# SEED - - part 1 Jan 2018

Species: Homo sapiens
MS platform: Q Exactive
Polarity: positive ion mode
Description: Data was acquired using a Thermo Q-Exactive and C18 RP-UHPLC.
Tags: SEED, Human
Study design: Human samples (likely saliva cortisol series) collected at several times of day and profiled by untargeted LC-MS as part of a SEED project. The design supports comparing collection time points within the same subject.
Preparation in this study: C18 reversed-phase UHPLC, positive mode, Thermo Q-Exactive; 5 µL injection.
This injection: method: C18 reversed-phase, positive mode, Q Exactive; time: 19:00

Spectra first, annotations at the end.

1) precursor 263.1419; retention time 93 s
(56.0500 44) "C3H6N+"
(61.0111 15) "C2H5S+"
(104.0529 100) "C4H10NS+"
(120.0810 5) "C8H10N+"
(132.0804 3)
(132.1019 3)
(240.8177 4)
(254.8822 3)
(263.1428 4) "C11H23N2O3S+ precursor"
2) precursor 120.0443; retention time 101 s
(65.0389 12) "C5H5+"
(92.0495 84) "C6H6N+"
(93.0527 3)
(97.0076 4)
(120.0444 100) "C7H6NO+ precursor"
3) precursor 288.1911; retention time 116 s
(72.0810 36) "C4H10N+"
(86.0964 23) "C5H12N+"
(90.9766 8)
(129.1021 100) "C6H13N2O+"
(132.1017 14) "C6H14NO2+"
(157.0968 24) "C7H13N2O2+"
(237.9083 4)
4) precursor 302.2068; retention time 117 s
(70.0653 16) "C4H8N+"
(72.0810 79) "C4H10N+"
(86.0965 17) "C5H12N+"
(143.1179 100) "C7H15N2O+"
(171.1128 36) "C8H15N2O2+"
(187.1078 5) "C8H15N2O3+"
5) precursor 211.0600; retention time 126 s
(80.9479 6)
(82.0264 4)
(95.0492 4)
(100.0849 3)
(105.0336 33) "C7H5O+"
(149.0598 59) "C9H9O2+"
(151.0390 100) "C8H7O3+"
(174.0752 3)

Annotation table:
1 (263.1419): Ion C11H23N2O3S+, likely [M+H]+ of C11H22N2O3S; structure open. Likely class: Carboxylic acids and derivatives.
Structure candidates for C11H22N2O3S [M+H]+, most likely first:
  methionylisoleucine, CCC(C)C(NC(=O)C(N)CCSC)C(=O)O, p=0.30
  Met-Leu, CSCCC(N)C(=O)NC(CC(C)C)C(=O)O, p=0.17
  not listed, p=0.53
2 (120.0443): 2-Aminobenzoic acid, Nc1ccccc1C(=O)O; C7H7NO2, [M+H-H2O]+. No standard was run.
Structure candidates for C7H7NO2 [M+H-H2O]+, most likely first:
  2-Aminobenzoic acid, Nc1ccccc1C(=O)O, p=0.93
  not listed, p=0.07
3 (288.1911): Ion C13H26N3O4+, likely [M+H]+ of C13H25N3O4; structure open.
Structure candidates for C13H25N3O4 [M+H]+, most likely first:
  Gly-Val-Leu, CC(C)CC(NC(=O)C(NC(=O)CN)C(C)C)C(=O)O, p=0.32
  Gly-Val-Ile, CCC(C)C(NC(=O)C(NC(=O)CN)C(C)C)C(=O)O, p=0.07
  not listed, p=0.61
4 (302.2068): Ion C14H28N3O4+, likely [M+H]+ of C14H27N3O4; structure open.
Structure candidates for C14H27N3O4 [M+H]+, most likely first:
  Ala-Val-Ile, CCC(C)C(NC(=O)C(NC(=O)C(C)N)C(C)C)C(=O)O, p=0.18
  Ala-Val-Leu, CC(C)CC(NC(=O)C(NC(=O)C(C)N)C(C)C)C(=O)O, p=0.12
  not listed, p=0.70
5 (211.0600): Best ion formula, uncertain: C10H11O5+.
